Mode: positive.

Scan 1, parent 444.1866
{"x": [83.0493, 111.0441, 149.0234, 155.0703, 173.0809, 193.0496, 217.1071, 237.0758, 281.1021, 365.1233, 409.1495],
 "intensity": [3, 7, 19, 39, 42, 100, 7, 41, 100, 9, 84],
 "label": ["", "C6H7O2+", "C8H5O3+", "C8H11O3+", "C8H13O4+", "C10H9O4+", "C10H17O5+", "C12H13O5+", "C14H17O6+", "C18H21O8+ (C2H9NO2 lost)", "C20H25O9+ (H2O + NH3 lost)"]}
ID: C20H30NO10+; most likely C20H26O10 as [M+NH4]+. No structure assigned. Retention 6.9 min.

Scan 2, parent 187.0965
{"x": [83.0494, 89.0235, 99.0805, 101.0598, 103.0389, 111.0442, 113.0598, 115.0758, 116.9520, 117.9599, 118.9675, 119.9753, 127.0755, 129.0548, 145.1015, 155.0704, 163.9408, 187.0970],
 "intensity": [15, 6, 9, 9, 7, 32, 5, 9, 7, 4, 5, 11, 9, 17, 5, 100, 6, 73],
 "label": ["C5H7O+", "C3H5O3+ (C6H10O lost)", "C6H11O+ (C3H4O3 lost)", "C5H9O2+ (C4H6O2 lost)", "C4H7O3+ (C5H8O lost)", "C6H7O2+ (C3H8O2 lost)", "C6H9O2+ (C3H6O2 lost)", "C6H11O2+ (C3H4O2 lost)", "", "", "", "", "C7H11O2+ (C2H4O2 lost)", "C6H9O3+ (C3H6O lost)", "", "C8H11O3+ (CH4O lost)", "", "precursor"]}
ID: Ion formula C9H15O4+; adduct and structure open. Retention 7.0 min.

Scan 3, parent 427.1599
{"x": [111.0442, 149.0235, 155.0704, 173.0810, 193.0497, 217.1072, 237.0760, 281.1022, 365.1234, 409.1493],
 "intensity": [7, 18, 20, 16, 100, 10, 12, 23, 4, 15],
 "label": ["C6H7O2+", "C8H5O3+", "C8H11O3+", "C8H13O4+", "C10H9O4+", "C10H17O5+", "C12H13O5+", "C14H17O6+", "", "C20H25O9+ (H2O lost)"]}
ID: C20H27O10+; most likely C20H26O10 as [M+H]+. No structure assigned. Retention 6.9 min.

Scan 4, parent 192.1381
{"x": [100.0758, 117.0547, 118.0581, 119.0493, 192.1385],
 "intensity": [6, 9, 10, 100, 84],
 "label": ["C5H10NO+ (C7H8 lost)", "", "", "C8H7O+ (C4H11N lost)", "precursor"]}
ID: Ion formula C12H18NO+; adduct and structure open. Retention 7.1 min.

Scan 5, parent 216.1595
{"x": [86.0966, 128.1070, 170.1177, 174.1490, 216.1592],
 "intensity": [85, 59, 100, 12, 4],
 "label": ["C5H12N+", "C7H14NO+ (C4H8O2 lost)", "C9H16NO2+ (C2H6O lost)", "C9H20NO2+ (C2H2O lost)", "precursor"]}
ID: Ethyl 3-(N-butylacetamido)propionate, CCCCN(CCC(=O)OCC)C(C)=O; C11H21NO3, [M+H]+. No standard was run. Likely class: Carboxylic acids and derivatives. Retention 7.1 min.
Structure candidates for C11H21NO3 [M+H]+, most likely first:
  Ethyl 3-(N-butylacetamido)propionate, CCCCN(CCC(=O)OCC)C(C)=O, p=0.96
  something else, p=0.04

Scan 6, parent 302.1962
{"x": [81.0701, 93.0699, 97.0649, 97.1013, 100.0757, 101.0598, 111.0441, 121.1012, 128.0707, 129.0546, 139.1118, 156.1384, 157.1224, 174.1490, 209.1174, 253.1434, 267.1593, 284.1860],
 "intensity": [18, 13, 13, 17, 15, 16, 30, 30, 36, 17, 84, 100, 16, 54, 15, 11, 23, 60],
 "label": ["C6H9+", "C7H9+", "C6H9O+", "C7H13+", "C5H10NO+", "C5H9O2+", "C6H7O2+", "C9H13+", "C6H10NO2+", "C6H9O3+", "C9H15O+", "C9H18NO+", "C9H17O2+", "C9H20NO2+", "C12H17O3+ (C3H11NO2 lost)", "C14H21O4+ (CH7NO lost)", "C15H23O4+ (H2O + NH3 lost)", "C15H26NO4+ (H2O lost)"]}
ID: Ion formula C15H28NO5+; adduct and structure open. Retention 6.8 min.

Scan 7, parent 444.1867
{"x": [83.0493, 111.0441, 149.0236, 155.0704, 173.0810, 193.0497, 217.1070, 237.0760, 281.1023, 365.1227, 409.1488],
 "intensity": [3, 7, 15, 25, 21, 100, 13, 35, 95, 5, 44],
 "label": ["", "C6H7O2+", "C8H5O3+", "C8H11O3+", "C8H13O4+", "C10H9O4+", "C10H17O5+", "C12H13O5+", "C14H17O6+", "C18H21O8+ (C2H9NO2 lost)", "C20H25O9+ (H2O + NH3 lost)"]}
ID: C20H30NO10+; most likely C20H26O10 as [M+NH4]+. No structure assigned. Retention 7.0 min.

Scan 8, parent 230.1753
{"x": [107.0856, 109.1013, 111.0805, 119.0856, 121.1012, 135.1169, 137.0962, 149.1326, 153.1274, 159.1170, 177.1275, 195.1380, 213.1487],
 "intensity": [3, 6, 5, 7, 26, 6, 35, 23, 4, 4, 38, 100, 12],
 "label": ["", "C8H13+", "C7H11O+", "C9H11+", "C9H13+", "C10H15+ (C2H9NO3 lost)", "C9H13O+ (C3H11NO2 lost)", "C11H17+ (CH7NO3 lost)", "", "C12H15+ (H9NO3 lost)", "C12H17O+ (2 H2O + NH3 lost)", "C12H19O2+ (H2O + NH3 lost)", "C12H21O3+ (NH3 lost)"]}
ID: C12H24NO3+; most likely C12H20O3 as [M+NH4]+. No structure assigned. Likely class: Lactones. Retention 6.9 min.

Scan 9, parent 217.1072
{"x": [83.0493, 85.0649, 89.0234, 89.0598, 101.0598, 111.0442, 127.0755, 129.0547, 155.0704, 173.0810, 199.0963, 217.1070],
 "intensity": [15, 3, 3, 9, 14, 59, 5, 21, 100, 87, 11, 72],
 "label": ["C5H7O+", "", "", "C4H9O2+", "C5H9O2+", "C6H7O2+", "C7H11O2+ (C3H6O3 lost)", "C6H9O3+ (C4H8O2 lost)", "C8H11O3+ (C2H6O2 lost)", "C8H13O4+ (C2H4O lost)", "C10H15O4+ (H2O lost)", "precursor"]}
ID: Ion formula C10H17O5+; adduct and structure open. Possibly formed in the source. Retention 6.9 min.

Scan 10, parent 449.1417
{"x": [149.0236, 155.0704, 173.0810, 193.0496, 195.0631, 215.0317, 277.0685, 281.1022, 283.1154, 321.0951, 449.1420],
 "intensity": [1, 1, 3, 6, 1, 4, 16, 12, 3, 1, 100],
 "label": ["C8H5O3+", "C8H11O3+", "C8H13O4+", "C10H9O4+", "C8H12NaO4+", "C10H8NaO4+", "C12H14NaO6+", "C14H17O6+", "C12H20NaO6+", "C14H18NaO7+", "precursor"]}
ID: C20H26NaO10+; most likely C20H26O10 as [M+Na]+. No structure assigned. Retention 6.9 min.

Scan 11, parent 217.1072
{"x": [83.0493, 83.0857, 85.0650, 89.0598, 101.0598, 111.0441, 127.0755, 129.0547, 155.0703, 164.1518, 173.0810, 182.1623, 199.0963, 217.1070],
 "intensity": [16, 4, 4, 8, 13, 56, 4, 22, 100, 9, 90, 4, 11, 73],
 "label": ["C5H7O+", "C6H11+", "", "C4H9O2+", "C5H9O2+", "C6H7O2+", "C7H11O2+ (C3H6O3 lost)", "C6H9O3+ (C4H8O2 lost)", "C8H11O3+ (C2H6O2 lost)", "", "C8H13O4+ (C2H4O lost)", "", "C10H15O4+ (H2O lost)", "precursor"]}
ID: Ion formula C10H17O5+; adduct and structure open. Possibly formed in the source. Retention 6.8 min.

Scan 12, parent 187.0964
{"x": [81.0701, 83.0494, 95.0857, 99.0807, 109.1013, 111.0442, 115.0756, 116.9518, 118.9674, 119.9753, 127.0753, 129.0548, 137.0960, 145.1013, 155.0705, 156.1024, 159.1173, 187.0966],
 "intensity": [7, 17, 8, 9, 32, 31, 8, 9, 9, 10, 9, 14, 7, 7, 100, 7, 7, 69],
 "label": ["C6H9+", "C5H7O+", "C7H11+ (C2H4O4 lost)", "C6H11O+ (C3H4O3 lost)", "C8H13+ (CH2O4 lost)", "C6H7O2+ (C3H8O2 lost)", "C6H11O2+ (C3H4O2 lost)", "", "", "", "C7H11O2+ (C2H4O2 lost)", "C6H9O3+ (C3H6O lost)", "", "", "C8H11O3+ (CH4O lost)", "", "", "precursor"]}
ID: Ion formula C9H15O4+; adduct and structure open. Retention 7.1 min.

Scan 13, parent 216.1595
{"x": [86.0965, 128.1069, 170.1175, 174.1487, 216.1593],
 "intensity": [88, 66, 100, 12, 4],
 "label": ["C5H12N+", "C7H14NO+ (C4H8O2 lost)", "C9H16NO2+ (C2H6O lost)", "C9H20NO2+ (C2H2O lost)", "precursor"]}
ID: Ethyl 3-(N-butylacetamido)propionate, CCCCN(CCC(=O)OCC)C(C)=O; C11H21NO3, [M+H]+. No standard was run. Retention 7.0 min.
Structure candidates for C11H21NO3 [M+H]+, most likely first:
  Ethyl 3-(N-butylacetamido)propionate, CCCCN(CCC(=O)OCC)C(C)=O, p=0.96
  something else, p=0.04

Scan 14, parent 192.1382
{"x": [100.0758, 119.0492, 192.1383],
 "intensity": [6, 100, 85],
 "label": ["C5H10NO+ (C7H8 lost)", "C8H7O+ (C4H11N lost)", "precursor"]}
ID: Ion formula C12H18NO+; adduct and structure open. Likely class: Benzene and substituted derivatives. Retention 6.8 min.

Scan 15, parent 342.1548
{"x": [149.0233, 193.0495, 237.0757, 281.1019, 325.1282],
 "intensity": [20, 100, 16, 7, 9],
 "label": ["C8H5O3+", "C10H9O4+", "C12H13O5+", "C14H17O6+ (C2H7NO lost)", "C16H21O7+ (NH3 lost)"]}
ID: C16H24NO7+; most likely C16H20O7 as [M+NH4]+. No structure assigned. Retention 7.0 min.
Structure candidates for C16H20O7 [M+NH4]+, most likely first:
  O=C1OCCOCCOCCOCCOC(=O)c2cccc1c2, p=0.27
  O=C1OCCOCCOCCOCCOC(=O)c2ccccc21, p=0.08
  O=C1OCCOCCOCCOCCOC(=O)c2ccc1cc2, p=0.04
  something else, p=0.61

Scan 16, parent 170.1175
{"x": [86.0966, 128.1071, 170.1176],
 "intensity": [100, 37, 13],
 "label": ["C5H12N+ (C4H4O2 lost)", "C7H14NO+ (C2H2O lost)", "precursor"]}
ID: Ion formula C9H16NO2+; adduct and structure open. Possibly formed in the source. Retention 7.1 min.

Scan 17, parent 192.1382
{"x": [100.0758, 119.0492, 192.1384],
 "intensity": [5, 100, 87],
 "label": ["C5H10NO+ (C7H8 lost)", "C8H7O+ (C4H11N lost)", "precursor"]}
ID: Ion formula C12H18NO+; adduct and structure open. Retention 6.9 min.

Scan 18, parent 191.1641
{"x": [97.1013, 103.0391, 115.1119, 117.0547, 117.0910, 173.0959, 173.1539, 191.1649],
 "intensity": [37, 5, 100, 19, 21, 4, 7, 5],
 "label": ["C7H13+ (C3H10O3 lost)", "", "C7H15O+ (C3H8O2 lost)", "", "C6H13O2+ (C4H10O lost)", "", "C10H21O2+ (H2O lost)", "precursor"]}
ID: Tentative composition C10H23O3+. Retention 7.0 min.

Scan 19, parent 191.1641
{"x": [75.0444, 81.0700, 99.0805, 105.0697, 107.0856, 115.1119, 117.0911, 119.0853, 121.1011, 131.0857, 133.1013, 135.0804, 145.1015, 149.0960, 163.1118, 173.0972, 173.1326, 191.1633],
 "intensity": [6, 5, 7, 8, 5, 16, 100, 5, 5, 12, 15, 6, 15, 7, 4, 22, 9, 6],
 "label": ["C3H7O2+", "C6H9+", "C6H11O+ (C4H12O2 lost)", "", "C8H11+ (C2H12O3 lost)", "C7H15O+ (C3H8O2 lost)", "C6H13O2+ (C4H10O lost)", "", "C9H13+ (CH10O3 lost)", "", "", "", "", "", "", "", "", "precursor"]}
ID: C10H23O3+; most likely C10H22O3 as [M+H]+. No structure assigned. Retention 6.9 min.

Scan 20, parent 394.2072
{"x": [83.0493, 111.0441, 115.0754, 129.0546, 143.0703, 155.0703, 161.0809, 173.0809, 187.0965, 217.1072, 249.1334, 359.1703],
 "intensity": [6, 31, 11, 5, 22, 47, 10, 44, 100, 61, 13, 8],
 "label": ["C5H7O+", "C6H7O2+", "C6H11O2+", "C6H9O3+", "C7H11O3+", "C8H11O3+", "C7H13O4+", "C8H13O4+", "C9H15O4+", "C10H17O5+", "C11H21O6+", "C17H27O8+ (H2O + NH3 lost)"]}
ID: C17H32NO9+; most likely C17H28O9 as [M+NH4]+. No structure assigned. Likely class: Carboxylic acids and derivatives. Retention 7.1 min.
Structure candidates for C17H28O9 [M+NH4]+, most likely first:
  COC(=O)CCCCC(=O)OCCOCCOC(=O)CCCCC(=O)O (in silico), p=0.14
  something else, p=0.86

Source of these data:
Source given for the study: environmental samples
MS platform: Q Exactive
Setting: coral reef
Material: reef water dissolved organic matter
Title: Moorea2021 Diel PearlJam Recharge
